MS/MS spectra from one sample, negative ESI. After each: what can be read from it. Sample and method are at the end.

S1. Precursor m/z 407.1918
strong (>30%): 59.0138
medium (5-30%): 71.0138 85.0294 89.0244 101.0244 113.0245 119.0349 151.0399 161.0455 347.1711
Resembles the [M+CH3COO]- spectrum of 2-(hydroxymethyl)-6-[[(1R,4S)-2,2,4-trimethyl-3-oxabicyclo[2.2.2]octan-5-yl]oxy]oxane-3,4,5-triol (CC1(C)OC2(C)CCC1CC2OC1OC(CO)C(O)C(O)C1O, m/z 391.1974); the precursor differs by +O. 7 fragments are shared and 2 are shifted. Likely C16H28O8, observed as [M+CH3COO]-. Likely change: an extra oxygen (hydroxylated or oxidized form). The link is tentative. Collision energy 27.5.
Annotated peaks: 59.0138: C2H3O2-; 71.0138: C3H3O2-; 85.0294: C4H5O2-; 89.0244: C3H5O3-; 101.0244: C4H5O3-; 113.0245: C5H5O3-; 161.0455: C6H9O5-; 347.1711: C16H27O8-

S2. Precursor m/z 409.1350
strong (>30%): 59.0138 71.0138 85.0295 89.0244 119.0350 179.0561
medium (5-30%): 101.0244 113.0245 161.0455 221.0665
Ion formula C16H25O12-; adduct and structure open. Collision energy 27.5.
Annotated peaks: 59.0138: C2H3O2-; 71.0138: C3H3O2-; 85.0295: C4H5O2-; 89.0244: C3H5O3-; 101.0244: C4H5O3-; 113.0245: C5H5O3-; 119.0350: C4H7O4-; 161.0455: C6H9O5-; 179.0561: C6H11O6-; 221.0665: C8H13O7-

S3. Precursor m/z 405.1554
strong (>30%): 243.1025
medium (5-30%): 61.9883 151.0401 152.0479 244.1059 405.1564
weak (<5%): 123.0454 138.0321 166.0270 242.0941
Ion C21H25O8-, likely [M-H]- of C21H26O8; structure open. Collision energy 27.5.
Annotated peaks: 151.0401: C8H7O3-; 152.0479: C8H8O3-•; 243.1025: C15H15O3-; 405.1564: precursor

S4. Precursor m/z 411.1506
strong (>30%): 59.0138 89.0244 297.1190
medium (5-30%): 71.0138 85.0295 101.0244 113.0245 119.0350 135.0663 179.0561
Ion formula C16H27O12-; adduct and structure open. Collision energy 27.5.
Annotated peaks: 59.0138: C2H3O2-; 71.0138: C3H3O2-; 85.0295: C4H5O2-; 89.0244: C3H5O3-; 101.0244: C4H5O3-; 113.0245: C5H5O3-; 119.0350: C4H7O4-; 135.0663: C5H11O4-; 179.0561: C6H11O6-; 297.1190: C11H21O9-

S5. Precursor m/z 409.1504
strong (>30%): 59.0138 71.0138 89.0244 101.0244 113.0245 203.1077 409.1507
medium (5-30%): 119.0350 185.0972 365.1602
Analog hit: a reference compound | CC(C)=CCc1cc(OC2OC(CO)C(O)C(O)C2O)cc(CC=C(C)C)c1C(O)C(=O)O | [M-H]- | delta -56.0626 | -C4H8. 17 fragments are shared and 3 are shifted. Ion C20H25O9-, neutral C20H26O9. The formula is firmer than the structure. Collision energy 27.5.
Annotated peaks: 59.0138: C2H3O2-; 71.0138: C3H3O2-; 89.0244: C3H5O3-; 101.0244: C4H5O3-; 113.0245: C5H5O3-; 119.0350: C4H7O4-; 185.0972: C13H13O-; 203.1077: C13H15O2-; 409.1507: precursor

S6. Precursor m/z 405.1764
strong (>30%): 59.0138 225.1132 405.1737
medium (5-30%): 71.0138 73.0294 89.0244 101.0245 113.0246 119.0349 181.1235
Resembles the [M-H]- spectrum of 12:4+3O fatty acyl hexoside (O=C(O)CC1CCC(=O)C1CC=CCCOC1OC(CO)C(O)C(O)C1O, m/z 387.1661); the precursor differs by +H2O. (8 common, 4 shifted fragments) That gives C18H29O10-. The formula is firmer than the structure. Collision energy 27.5.
Annotated peaks: 59.0138: C2H3O2-; 71.0138: C3H3O2-; 73.0294: C3H5O2-; 89.0244: C3H5O3-; 101.0245: C4H5O3-; 113.0246: C5H5O3-; 119.0349: C4H7O4-; 181.1235: C11H17O2-; 225.1132: C12H17O4-; 405.1737: precursor

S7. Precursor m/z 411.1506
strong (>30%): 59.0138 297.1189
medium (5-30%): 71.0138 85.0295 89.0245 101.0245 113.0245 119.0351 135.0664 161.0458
Ion formula C16H27O12-; adduct and structure open. Collision energy 27.5.
Annotated peaks: 59.0138: C2H3O2-; 71.0138: C3H3O2-; 85.0295: C4H5O2-; 89.0245: C3H5O3-; 101.0245: C4H5O3-; 113.0245: C5H5O3-; 119.0351: C4H7O4-; 135.0664: C5H11O4-; 161.0458: C6H9O5-; 297.1189: C11H21O9-

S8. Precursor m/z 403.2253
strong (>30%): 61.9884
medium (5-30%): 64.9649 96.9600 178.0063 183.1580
Unassigned. Collision energy 27.5.

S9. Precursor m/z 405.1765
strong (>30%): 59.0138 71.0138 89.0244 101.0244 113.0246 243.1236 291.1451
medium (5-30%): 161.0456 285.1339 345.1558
Ion formula C18H29O10-; adduct and structure open. Collision energy 27.5.
Annotated peaks: 59.0138: C2H3O2-; 71.0138: C3H3O2-; 89.0244: C3H5O3-; 101.0244: C4H5O3-; 113.0246: C5H5O3-; 161.0456: C6H9O5-; 243.1236: C12H19O5-; 285.1339: C14H21O6-; 291.1451: C13H23O7-; 345.1558: C16H25O8-

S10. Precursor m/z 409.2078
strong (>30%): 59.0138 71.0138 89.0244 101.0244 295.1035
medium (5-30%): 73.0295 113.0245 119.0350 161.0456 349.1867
Ion formula C18H33O10-; adduct and structure open. Collision energy 27.5.
Annotated peaks: 59.0138: C2H3O2-; 71.0138: C3H3O2-; 73.0295: C3H5O2-; 89.0244: C3H5O3-; 101.0244: C4H5O3-; 113.0245: C5H5O3-; 119.0350: C4H7O4-; 161.0456: C6H9O5-; 295.1035: C11H19O9-; 349.1867: C16H29O8-

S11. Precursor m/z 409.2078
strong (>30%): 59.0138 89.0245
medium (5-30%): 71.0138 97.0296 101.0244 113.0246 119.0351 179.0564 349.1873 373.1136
Ion formula C18H33O10-; adduct and structure open. Collision energy 27.5.
Annotated peaks: 59.0138: C2H3O2-; 71.0138: C3H3O2-; 89.0245: C3H5O3-; 97.0296: C5H5O2-; 101.0244: C4H5O3-; 113.0246: C5H5O3-; 119.0351: C4H7O4-; 179.0564: C6H11O6-; 349.1873: C16H29O8-

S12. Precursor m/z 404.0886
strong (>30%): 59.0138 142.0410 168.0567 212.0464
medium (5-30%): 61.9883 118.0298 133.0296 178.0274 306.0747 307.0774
Formula only (level 4): C16H18F3N3O4S, [M-H]-. Collision energy 27.5.
Annotated peaks: 59.0138: C2H3O2-; 118.0298: C7H4NO-; 133.0296: C8H5O2-; 168.0567: C10H6N3-; 212.0464: C11H6N3O2-; 307.0774: C14H11F2N3O3-•

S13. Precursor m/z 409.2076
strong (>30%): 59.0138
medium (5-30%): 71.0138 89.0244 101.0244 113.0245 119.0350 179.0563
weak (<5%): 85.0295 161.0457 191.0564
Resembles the [M+CH3COO]- spectrum of 2-(hydroxymethyl)-6-(6-hydroxy-6-methyl-3-propan-2-ylcyclohex-3-en-1-yl)oxyoxane-3,4,5-triol (CC(C)C1=CCC(C)(O)C(OC2OC(CO)C(O)C(O)C2O)C1, m/z 391.1974); the precursor differs by +H2O. (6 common, 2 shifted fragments) That gives C18H33O10-. The formula is firmer than the structure. Collision energy 27.5.
Annotated peaks: 59.0138: C2H3O2-; 71.0138: C3H3O2-; 89.0244: C3H5O3-; 101.0244: C4H5O3-; 113.0245: C5H5O3-; 119.0350: C4H7O4-; 161.0457: C6H9O5-; 179.0563: C6H11O6-

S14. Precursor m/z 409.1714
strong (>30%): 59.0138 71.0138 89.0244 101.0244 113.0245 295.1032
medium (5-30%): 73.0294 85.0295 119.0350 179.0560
Ion formula C17H29O11-; adduct and structure open. Collision energy 27.5.
Annotated peaks: 59.0138: C2H3O2-; 71.0138: C3H3O2-; 73.0294: C3H5O2-; 85.0295: C4H5O2-; 89.0244: C3H5O3-; 101.0244: C4H5O3-; 113.0245: C5H5O3-; 119.0350: C4H7O4-; 179.0560: C6H11O6-; 295.1032: C11H19O9-

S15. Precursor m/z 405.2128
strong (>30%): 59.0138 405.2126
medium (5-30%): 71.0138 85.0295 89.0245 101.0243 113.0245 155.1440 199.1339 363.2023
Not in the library, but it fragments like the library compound (CC(CCC1C(C(=O)O)=CC(=O)CC1(C)C)OC1OC(CO)C(O)C(O)C1O) offset by +4.0313 = +H4. 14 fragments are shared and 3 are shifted. Ion C19H33O9-, neutral C19H34O9. Reads as four more hydrogens. The link is tentative. Collision energy 27.5.
Annotated peaks: 59.0138: C2H3O2-; 71.0138: C3H3O2-; 85.0295: C4H5O2-; 89.0245: C3H5O3-; 101.0243: C4H5O3-; 113.0245: C5H5O3-; 405.2126: precursor

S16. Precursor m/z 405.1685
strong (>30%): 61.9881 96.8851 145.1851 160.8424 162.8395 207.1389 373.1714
Unknown. Collision energy 27.5.

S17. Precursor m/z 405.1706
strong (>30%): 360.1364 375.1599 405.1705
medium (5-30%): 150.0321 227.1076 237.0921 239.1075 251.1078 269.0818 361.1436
Ion formula C25H25O5-; adduct and structure open. Collision energy 27.5.
Annotated peaks: 150.0321: C8H6O3-•; 227.1076: C15H15O2-; 237.0921: C16H13O2-; 239.1075: C16H15O2-; 251.1078: C17H15O2-; 269.0818: C16H13O4-; 360.1364: C23H20O4-•; 361.1436: C23H21O4-; 375.1599: C24H23O4-; 405.1705: precursor

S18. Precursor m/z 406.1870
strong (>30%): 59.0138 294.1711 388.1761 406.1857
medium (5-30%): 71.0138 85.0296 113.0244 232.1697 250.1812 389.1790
Ion C21H28NO7-, likely [M-H]- of C21H29NO7; structure open. Collision energy 27.5.
Annotated peaks: 59.0138: C2H3O2-; 71.0138: C3H3O2-; 85.0296: C4H5O2-; 113.0244: C5H5O3-; 250.1812: C15H24NO2-; 294.1711: C16H24NO4-; 388.1761: C21H26NO6-; 406.1857: precursor

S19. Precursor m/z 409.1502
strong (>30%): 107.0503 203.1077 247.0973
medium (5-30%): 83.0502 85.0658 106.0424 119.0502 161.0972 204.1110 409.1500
Ion C20H25O9-, likely [M-H]- of C20H26O9; structure open. Collision energy 27.5.
Annotated peaks: 83.0502: C5H7O-; 85.0658: C5H9O-; 106.0424: C7H6O-•; 107.0503: C7H7O-; 119.0502: C8H7O-; 161.0972: C11H13O-; 203.1077: C13H15O2-; 247.0973: C14H15O4-; 409.1500: precursor

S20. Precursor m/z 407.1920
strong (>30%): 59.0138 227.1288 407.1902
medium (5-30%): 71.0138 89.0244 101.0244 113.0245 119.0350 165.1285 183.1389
Ion formula C18H31O10-; adduct and structure open. Class: Fatty Acyls. Collision energy 27.5.
Annotated peaks: 59.0138: C2H3O2-; 71.0138: C3H3O2-; 89.0244: C3H5O3-; 101.0244: C4H5O3-; 113.0245: C5H5O3-; 119.0350: C4H7O4-; 165.1285: C11H17O-; 183.1389: C11H19O2-; 227.1288: C12H19O4-; 407.1902: precursor

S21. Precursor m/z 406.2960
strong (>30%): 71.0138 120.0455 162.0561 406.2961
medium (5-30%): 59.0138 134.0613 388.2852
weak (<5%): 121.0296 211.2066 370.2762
Ion C24H40NO4-, likely [M-H]- of C24H41NO4; structure open. Collision energy 27.5.
Annotated peaks: 59.0138: C2H3O2-; 71.0138: C3H3O2-; 120.0455: C7H6NO-; 121.0296: C7H5O2-; 134.0613: C8H8NO-; 162.0561: C9H8NO2-; 211.2066: C14H27O-; 370.2762: C24H36NO2-; 388.2852: C24H38NO3-; 406.2961: precursor

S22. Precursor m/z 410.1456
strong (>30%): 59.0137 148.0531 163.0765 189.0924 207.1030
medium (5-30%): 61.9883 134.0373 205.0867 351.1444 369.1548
Best ion formula, uncertain: C19H24NO9-. Collision energy 27.5.
Annotated peaks: 59.0137: C2H3O2-; 134.0373: C8H6O2-•; 148.0531: C9H8O2-•; 163.0765: C10H11O2-; 189.0924: C12H13O2-; 205.0867: C12H13O3-; 207.1030: C12H15O3-; 351.1444: C18H23O7-

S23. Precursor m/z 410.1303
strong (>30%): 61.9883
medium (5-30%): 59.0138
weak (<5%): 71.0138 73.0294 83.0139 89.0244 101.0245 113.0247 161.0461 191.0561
Precursor ion composition C15H24NO12-; no structure assigned. Collision energy 27.5.
Annotated peaks: 59.0138: C2H3O2-; 73.0294: C3H5O2-; 101.0245: C4H5O3-

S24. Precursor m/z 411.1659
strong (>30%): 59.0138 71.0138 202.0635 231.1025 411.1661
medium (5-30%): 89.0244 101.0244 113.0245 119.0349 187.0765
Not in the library, but it fragments like a known compound (CC(C)=CCc1cc(OC2OC(CO)C(O)C(O)C2O)cc(CC=C(C)C)c1C(O)C(=O)O) offset by -54.0470 = -C4H6. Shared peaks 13, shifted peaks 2. Likely C20H28O9, observed as [M-H]-. The formula is firmer than the structure. Collision energy 27.5.
Annotated peaks: 59.0138: C2H3O2-; 71.0138: C3H3O2-; 89.0244: C3H5O3-; 101.0244: C4H5O3-; 113.0245: C5H5O3-; 119.0349: C4H7O4-; 231.1025: C14H15O3-; 411.1661: precursor

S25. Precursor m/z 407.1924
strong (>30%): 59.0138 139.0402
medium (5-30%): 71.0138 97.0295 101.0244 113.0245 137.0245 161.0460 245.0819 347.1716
Ion formula C18H31O10-; adduct and structure open. Collision energy 27.5.
Annotated peaks: 59.0138: C2H3O2-; 71.0138: C3H3O2-; 97.0295: C5H5O2-; 101.0244: C4H5O3-; 113.0245: C5H5O3-; 137.0245: C7H5O3-; 139.0402: C7H7O3-; 161.0460: C6H9O5-; 347.1716: C16H27O8-

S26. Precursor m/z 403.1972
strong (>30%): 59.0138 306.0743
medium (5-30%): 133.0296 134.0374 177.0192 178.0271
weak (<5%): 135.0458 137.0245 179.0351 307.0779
No annotation. Collision energy 27.5.

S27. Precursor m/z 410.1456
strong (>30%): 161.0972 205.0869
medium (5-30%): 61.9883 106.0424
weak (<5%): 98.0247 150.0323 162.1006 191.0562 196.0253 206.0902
Best ion formula, uncertain: C19H24NO9-. Collision energy 27.5.
Annotated peaks: 106.0424: C7H6O-•; 161.0972: C11H13O-; 205.0869: C12H13O3-

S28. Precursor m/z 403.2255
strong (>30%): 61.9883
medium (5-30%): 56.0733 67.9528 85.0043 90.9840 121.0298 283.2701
Unknown. Collision energy 27.5.

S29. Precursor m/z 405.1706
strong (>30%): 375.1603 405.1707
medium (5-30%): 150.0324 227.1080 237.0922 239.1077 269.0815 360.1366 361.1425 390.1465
Ion formula C25H25O5-; adduct and structure open. Collision energy 27.5.
Annotated peaks: 150.0324: C8H6O3-•; 227.1080: C15H15O2-; 237.0922: C16H13O2-; 239.1077: C16H15O2-; 269.0815: C16H13O4-; 360.1366: C23H20O4-•; 375.1603: C24H23O4-; 390.1465: C24H22O5-•; 405.1707: precursor

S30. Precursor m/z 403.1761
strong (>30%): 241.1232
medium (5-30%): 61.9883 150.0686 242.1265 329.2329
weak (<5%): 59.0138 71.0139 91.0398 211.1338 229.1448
Ion C22H27O7-, likely [M-H]- of C22H28O7; structure open. Collision energy 27.5.
Annotated peaks: 150.0686: C9H10O2-•; 241.1232: C16H17O2-

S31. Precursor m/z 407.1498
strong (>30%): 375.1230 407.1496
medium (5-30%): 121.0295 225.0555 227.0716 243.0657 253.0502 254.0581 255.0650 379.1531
Ion C24H23O6-, likely [M-H]- of C24H24O6; structure open. Collision energy 27.5.
Annotated peaks: 121.0295: C7H5O2-; 225.0555: C14H9O3-; 227.0716: C14H11O3-; 243.0657: C14H11O4-; 253.0502: C15H9O4-; 254.0581: C15H10O4-•; 375.1230: C23H19O5-; 407.1496: precursor
Ranked candidates for C24H24O6 [M-H]-: 9-Hydroxycalabaxanthone, COc1c(O)cc2oc3cc4c(c(O)c3c(=O)c2c1CC=C(C)C)C=CC(C)(C)O4 (24%); COC(=O)C1=C(O)CCC2(C1)Cc1ccc(OCc3ccc(OC)cc3)cc1C2=O (13%); COc1cc(C2COc3c(ccc(O)c3C)C2c2ccc(O)cc2)cc(OC)c1O (4%); other (59%)

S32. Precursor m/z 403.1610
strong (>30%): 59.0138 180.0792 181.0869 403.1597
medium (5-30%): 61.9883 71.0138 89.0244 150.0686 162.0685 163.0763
Ion formula C18H27O10-; adduct and structure open. Collision energy 27.5.
Annotated peaks: 59.0138: C2H3O2-; 71.0138: C3H3O2-; 89.0244: C3H5O3-; 150.0686: C9H10O2-•; 162.0685: C10H10O2-•; 163.0763: C10H11O2-; 180.0792: C10H12O3-•; 181.0869: C10H13O3-; 403.1597: precursor

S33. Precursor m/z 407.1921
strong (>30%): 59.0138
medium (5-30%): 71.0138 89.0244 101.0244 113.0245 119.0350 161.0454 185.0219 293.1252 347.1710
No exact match. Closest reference: a known compound, CC(O)C=CC1C(C)C(OC2OC(CO)C(O)C(O)C2O)C(O)CC1(C)C ([M+CH3COO]- 449.2392), shifted by -42.0470 (-C3H6). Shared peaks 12, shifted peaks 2. Ion C18H31O10-, neutral C16H28O8. The scaffold is a hypothesis. Collision energy 27.5.
Annotated peaks: 59.0138: C2H3O2-; 71.0138: C3H3O2-; 89.0244: C3H5O3-; 101.0244: C4H5O3-; 113.0245: C5H5O3-; 161.0454: C6H9O5-; 347.1710: C16H27O8-

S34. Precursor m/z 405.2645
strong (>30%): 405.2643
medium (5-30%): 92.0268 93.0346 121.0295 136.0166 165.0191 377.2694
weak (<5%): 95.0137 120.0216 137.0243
Ion C24H37O5-, likely [M-H]- of C24H38O5; structure open. Class: Benzene and substituted derivatives. Collision energy 27.5.
Annotated peaks: 92.0268: C6H4O-•; 93.0346: C6H5O-; 95.0137: C5H3O2-; 120.0216: C7H4O2-•; 121.0295: C7H5O2-; 136.0166: C7H4O3-•; 137.0243: C7H5O3-; 165.0191: C8H5O4-; 377.2694: C23H37O4-; 405.2643: precursor

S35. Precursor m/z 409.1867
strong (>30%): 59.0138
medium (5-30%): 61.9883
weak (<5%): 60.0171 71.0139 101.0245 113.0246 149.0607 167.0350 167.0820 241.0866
Ion formula C21H29O8-; adduct and structure open. Collision energy 27.5.
Annotated peaks: 59.0138: C2H3O2-

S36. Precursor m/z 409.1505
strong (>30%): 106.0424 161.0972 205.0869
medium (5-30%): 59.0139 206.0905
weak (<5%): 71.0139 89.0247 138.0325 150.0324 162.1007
Ion C20H25O9-, likely [M-H]- of C20H26O9; structure open. Collision energy 27.5.
Annotated peaks: 59.0139: C2H3O2-; 106.0424: C7H6O-•; 161.0972: C11H13O-; 205.0869: C12H13O3-

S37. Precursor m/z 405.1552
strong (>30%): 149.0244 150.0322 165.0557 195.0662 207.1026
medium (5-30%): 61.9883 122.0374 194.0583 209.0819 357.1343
Ion formula C21H25O8-; adduct and structure open. Collision energy 27.5.
Annotated peaks: 122.0374: C7H6O2-•; 149.0244: C8H5O3-; 150.0322: C8H6O3-•; 165.0557: C9H9O3-; 194.0583: C10H10O4-•; 195.0662: C10H11O4-; 207.1026: C12H15O3-; 209.0819: C11H13O4-; 357.1343: C20H21O6-

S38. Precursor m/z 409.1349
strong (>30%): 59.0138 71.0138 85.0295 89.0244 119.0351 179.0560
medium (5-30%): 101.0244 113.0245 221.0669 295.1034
Ion formula C16H25O12-; adduct and structure open. Collision energy 27.5.
Annotated peaks: 59.0138: C2H3O2-; 71.0138: C3H3O2-; 85.0295: C4H5O2-; 89.0244: C3H5O3-; 101.0244: C4H5O3-; 113.0245: C5H5O3-; 119.0351: C4H7O4-; 179.0560: C6H11O6-; 221.0669: C8H13O7-; 295.1034: C11H19O9-

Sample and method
Source given for the study: Stemona japonica
Instrument: Q Exactive
Dataset: Reference metabolome of Stemona japonica, several tissues, redundant spectra removed
